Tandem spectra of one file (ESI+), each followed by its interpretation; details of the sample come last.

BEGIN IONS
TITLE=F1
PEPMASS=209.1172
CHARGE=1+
81.8748 2
115.9926 2
135.0804 72 C9H11O+ (loss of C3H6O2)
194.0783 2
209.1172 100 C12H17O3+ precursor
END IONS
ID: Ion formula C12H17O3+; adduct and structure open. (p = 0.93). Elutes at 0.1 min. Energy setting: 23.
Ranked candidates for C12H16O3 [M+H]+: ethyl 2-(4-methoxyphenyl)propanoate, CCOC(=O)C(C)c1ccc(OC)cc1: 0.11; other: 0.89

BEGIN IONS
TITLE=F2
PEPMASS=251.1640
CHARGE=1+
54.0748 16
121.0655 16 C8H9O+
135.0742 20
135.0806 65 C9H11O+
233.9637 17
251.1640 100 C15H23O3+ precursor
END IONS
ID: Ion formula C15H23O3+; adduct and structure open. (p = 0.98). Elutes at 0.1 min. Energy setting: 23.
Ranked candidates for C15H22O3 [M+H]+: methyl 3-(2,3-dimethyl-4-propoxyphenyl)propanoate, CCCOc1ccc(CCC(=O)OC)c(C)c1C: 0.08; 4-(2,3-dimethyl-4-propoxyphenyl)butanoic acid, CCCOc1ccc(CCCC(=O)O)c(C)c1C: 0.04; axinysone C, CC1CCC(OO)C2=CC(=O)C3C(C3(C)C)C21C: 0.04; other: 0.84

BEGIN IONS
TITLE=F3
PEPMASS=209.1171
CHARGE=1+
47.9853 2
52.9986 2
69.0075 3
135.0805 74 C9H11O+ (loss of C3H6O2)
202.0776 14
209.1173 100 C12H17O3+ precursor
END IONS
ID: Ion formula C12H17O3+; adduct and structure open. (p = 0.99). Elutes at 0.3 min. Energy setting: 23.

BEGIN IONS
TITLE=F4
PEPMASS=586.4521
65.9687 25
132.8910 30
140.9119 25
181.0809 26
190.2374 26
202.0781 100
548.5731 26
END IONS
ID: Unknown. Elutes at 0.5 min. Energy setting: 23.

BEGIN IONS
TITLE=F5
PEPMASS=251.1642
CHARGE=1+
117.0911 23 C6H13O2+
130.8805 19
135.0806 41 C9H11O+
202.0893 38
251.1636 100 C15H23O3+ precursor
END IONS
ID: Ion formula C15H23O3+; adduct and structure open. (p = 0.93). Elutes at 0.6 min. Energy setting: 23.

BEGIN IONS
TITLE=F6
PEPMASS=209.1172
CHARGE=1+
51.0500 3
72.8824 2
135.0804 71 C9H11O+ (loss of C3H6O2)
209.1172 100 C12H17O3+ precursor
END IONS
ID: Ion formula C12H17O3+; adduct and structure open. (p = 0.95). Elutes at 0.7 min. Energy setting: 23.

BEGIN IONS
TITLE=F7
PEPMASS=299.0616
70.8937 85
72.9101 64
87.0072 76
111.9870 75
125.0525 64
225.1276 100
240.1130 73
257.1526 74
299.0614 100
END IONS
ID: No confident match or formula. Elutes at 0.9 min. Energy setting: 23.

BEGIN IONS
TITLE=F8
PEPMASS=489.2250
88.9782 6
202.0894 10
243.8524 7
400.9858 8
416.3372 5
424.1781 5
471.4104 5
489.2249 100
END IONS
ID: No annotation. Elutes at 1.0 min. Energy setting: 23.

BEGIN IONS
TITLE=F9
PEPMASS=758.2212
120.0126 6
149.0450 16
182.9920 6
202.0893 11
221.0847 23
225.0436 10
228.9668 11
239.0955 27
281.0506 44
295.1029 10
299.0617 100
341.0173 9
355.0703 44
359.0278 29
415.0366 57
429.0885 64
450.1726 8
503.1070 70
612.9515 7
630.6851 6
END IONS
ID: No confident match or formula. Elutes at 1.5 min. Energy setting: 23.

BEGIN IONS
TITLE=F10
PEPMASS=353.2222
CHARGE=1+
88.0343 9
108.8899 8
162.1278 100 C11H16N+
214.2621 8
220.1535 9
244.1573 46 C15H20N2O+•
297.8407 8
335.2118 24 C22H27N2O+ (loss of H2O)
353.2216 66 C22H29N2O2+ precursor
END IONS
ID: Ion formula C22H29N2O2+; adduct and structure open. Likely class: Oxazinanes. (p = 1.00). Elutes at 1.5 min. Energy setting: 23.

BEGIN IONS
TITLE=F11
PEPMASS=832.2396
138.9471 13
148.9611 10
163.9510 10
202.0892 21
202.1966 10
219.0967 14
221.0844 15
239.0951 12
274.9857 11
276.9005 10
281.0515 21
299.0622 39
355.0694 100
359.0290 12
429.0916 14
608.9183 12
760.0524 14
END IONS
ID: Not annotated. Elutes at 1.7 min. Energy setting: 23.

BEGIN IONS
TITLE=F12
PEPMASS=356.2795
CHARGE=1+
58.0651 5 C3H8N+
73.0468 1
91.0575 1
123.1169 1 C9H15+
140.1431 2 C9H18N+
202.0658 1
228.9643 1
286.0093 1
356.2793 100 C20H38NO4+ precursor
END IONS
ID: Ion C20H38NO4+, likely [M+H]+ of C20H37NO4; structure open. Likely class: Fatty Acyls. (p = 0.91). Elutes at 1.9 min. Energy setting: 23.

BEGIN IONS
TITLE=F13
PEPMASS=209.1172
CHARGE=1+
91.8675 2
95.0858 2 C7H11+
121.1013 2 C9H13+ (loss of C3H4O3)
135.0804 42 C9H11O+ (loss of C3H6O2)
143.0671 2
143.8429 2
149.0963 2 C10H13O+ (loss of C2H4O2)
149.1323 2
153.0547 2 C8H9O3+ (loss of C4H8)
191.1074 2 C12H15O2+ (loss of H2O)
191.9612 2
202.0895 3
209.1170 100 C12H17O3+ precursor
END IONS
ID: Ion formula C12H17O3+; adduct and structure open. (p = 0.98). Elutes at 2.1 min. Energy setting: 23.

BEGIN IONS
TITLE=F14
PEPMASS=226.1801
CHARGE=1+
87.0964 12
110.9492 13
111.1174 13 C8H15+
208.1699 22 C13H22NO+ (loss of H2O)
226.1800 100 C13H24NO2+ precursor
END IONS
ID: Ion formula C13H24NO2+; adduct and structure open. (p = 0.95). Elutes at 2.1 min. Energy setting: 23.

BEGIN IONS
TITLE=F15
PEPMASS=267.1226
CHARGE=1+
62.9818 2
71.0491 3 C4H7O+
83.0492 6 C5H7O+
101.0597 7 C5H9O2+
107.0492 15 C7H7O+
149.0598 2 C9H9O2+
159.0807 2 C11H11O+
161.0808 2 C7H13O4+
174.2264 1
228.9621 1
249.1851 4
267.1226 100 C14H19O5+ precursor
END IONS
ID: Ion formula C14H19O5+; adduct and structure open. (p = 1.00). Elutes at 2.1 min. Energy setting: 23.

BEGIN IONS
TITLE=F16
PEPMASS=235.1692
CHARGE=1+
56.9594 1
95.0855 1 C7H11+
104.9112 1
118.8889 1
129.0956 1
154.8840 1
179.1069 2 C11H15O2+ (loss of C4H8)
217.1584 1 C15H21O+ (loss of H2O)
235.1691 100 C15H23O2+ precursor
END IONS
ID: Ion formula C15H23O2+; adduct and structure open. (p = 0.92). Elutes at 2.2 min. Energy setting: 23.
Ranked candidates for C15H22O2 [M+H]+: Petasol, C=C(C)C1CC2(C)C(=CC1=O)CCC(O)C2C: 0.20; methyl 4-(2,3-dimethylpentan-2-yl)benzoate, CCC(C)C(C)(C)c1ccc(C(=O)OC)cc1: 0.03; other: 0.77

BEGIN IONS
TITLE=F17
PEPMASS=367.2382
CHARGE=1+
57.9924 4 CNO2+
68.0672 3
115.8584 3
122.9791 3
176.1433 73 C12H18N+ (*C(CC)(Cc1ccccc1)N(C)C)
190.0862 33 C11H12NO2+ (*C(=O)c1ccc(N2CCOCC2)cc1)
234.0386 3
294.1849 30 C20H24NO+ (loss of C3H7NO)
322.1798 23 C21H24NO2+ (loss of C2H7N)
367.2374 100 C23H31N2O2+ precursor
END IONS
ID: 2-Benzyl-2-dimethylamino-1-(4-morpholinophenyl)-1-butanone, CCC(Cc1ccccc1)(C(=O)c1ccc(N2CCOCC2)cc1)N(C)C; C23H30N2O2, [M+H]+. No standard was run. Likely class: Oxazinanes. (p = 0.93). Elutes at 2.2 min. Energy setting: 23.
Ranked candidates for C23H30N2O2 [M+H]+: 2-Benzyl-2-dimethylamino-1-(4-morpholinophenyl)-1-butanone, CCC(Cc1ccccc1)(C(=O)c1ccc(N2CCOCC2)cc1)N(C)C: 0.93; other: 0.07

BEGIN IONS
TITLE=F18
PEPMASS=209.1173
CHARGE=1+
57.0700 2
83.0856 3 C6H11+
85.0648 4 C5H9O+
95.0855 6 C7H11+
107.0853 4 C8H11+
109.1011 4 C8H13+
121.1008 2 C9H13+ (loss of C3H4O3)
125.0961 6 C8H13O+ (loss of C4H4O2)
135.0804 56 C9H11O+ (loss of C3H6O2)
135.1167 6 C10H15+ (loss of C2H2O3)
149.0233 2
149.1325 2
151.1483 4
153.1274 8 C10H17O+ (loss of C2O2)
191.1427 2
191.1798 4
209.1172 100 C12H17O3+ precursor
END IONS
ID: Ion formula C12H17O3+; adduct and structure open. (p = 0.99). Elutes at 2.2 min. Energy setting: 23.

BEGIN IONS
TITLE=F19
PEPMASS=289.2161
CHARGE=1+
87.1139 6
243.2091 6
271.2061 20 C19H27O+ (loss of H2O)
289.2159 100 C19H29O2+ precursor
END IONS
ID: Ion formula C19H29O2+; adduct and structure open. (p = 0.95). Elutes at 2.4 min. Energy setting: 23.
Ranked candidates for C19H28O2 [M+H]+: 18-Methyl-19-nortestosterone, CCC12CCC3C4CCC(=O)C=C4CCC3C1CCC2O: 0.28; androstanedione, CC12CCC3C(CCC4CC(=O)CCC43C)C1CCC2=O: 0.12; CC1C(C)C2CC1C1C3CC(C21)C1(C3)CC(C)(C)OC1=O: 0.06; other: 0.54

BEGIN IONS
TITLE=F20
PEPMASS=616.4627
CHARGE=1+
100.8806 9
115.0756 21 C6H11O2+
117.0910 100 C6H13O2+
175.1325 64 C9H19O3+
202.0894 13
210.1065 10
233.1751 47 C12H25O4+
266.7730 10
291.2177 15
452.8825 9
452.9831 11
577.7106 12
599.4370 14 C30H63O11+ (loss of NH3)
END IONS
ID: [M+NH4]+ of C30H62O11: PPG (10), CC(O)COC(C)COC(C)COC(C)COC(C)COC(C)COC(C)COC(C)COC(C)COC(C)CO, or an isomer much like it. Likely class: Organooxygen compounds. (p = 0.90). Elutes at 2.4 min. Energy setting: 23.
Ranked candidates for C30H62O11 [M+NH4]+: PPG (10), CC(O)COC(C)COC(C)COC(C)COC(C)COC(C)COC(C)COC(C)COC(C)COC(C)CO: 0.46; CC(O)COC(C)COC(C)COC(C)COC(C)COCC(C)OCC(C)OCC(C)OCC(C)OCC(C)O: 0.10; other: 0.44

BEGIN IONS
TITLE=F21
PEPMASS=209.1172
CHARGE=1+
69.0698 2 C5H9+
69.9255 2
85.0648 5 C5H9O+
95.0856 7 C7H11+
101.9288 2
107.0856 2 C8H11+
121.1011 4 C9H13+ (loss of C3H4O3)
125.0082 2
125.0961 6 C8H13O+ (loss of C4H4O2)
135.0803 59 C9H11O+ (loss of C3H6O2)
135.1165 3 C10H15+ (loss of C2H2O3)
151.1483 3
153.0547 3 C8H9O3+ (loss of C4H8)
153.1275 6 C10H17O+ (loss of C2O2)
173.1332 2
191.1074 3 C12H15O2+ (loss of H2O)
191.1796 5
209.1172 100 C12H17O3+ precursor
END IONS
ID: Ion formula C12H17O3+; adduct and structure open. (p = 0.99). Elutes at 2.4 min. Energy setting: 23.

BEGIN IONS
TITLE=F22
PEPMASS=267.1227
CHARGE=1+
51.9351 2
60.9191 1
71.0492 3 C4H7O+
83.0492 7 C5H7O+
101.0598 4 C5H9O2+
107.0492 16 C7H7O+
149.0598 2 C9H9O2+
159.0806 1 C11H11O+
161.0811 3 C7H13O4+
225.1275 2
225.8923 2
249.1855 2
267.1227 100 C14H19O5+ precursor
END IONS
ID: Ion formula C14H19O5+; adduct and structure open. (p = 0.99). Elutes at 2.5 min. Energy setting: 23.

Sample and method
Species: Homo sapiens
Instrument: Thermo Orbitrap Exploris 240
This injection: time: 48 hours post infection; strain: HFF-hTERT fibroblasts; treatment: mock infection; material: cultured fibroblast cells; sample source: Primary human fibroblast cells (HFF); chromatography: Reversed phase; Phenomenex Kinetex C18 (100 x 2.1mm,2.6um)
Dataset: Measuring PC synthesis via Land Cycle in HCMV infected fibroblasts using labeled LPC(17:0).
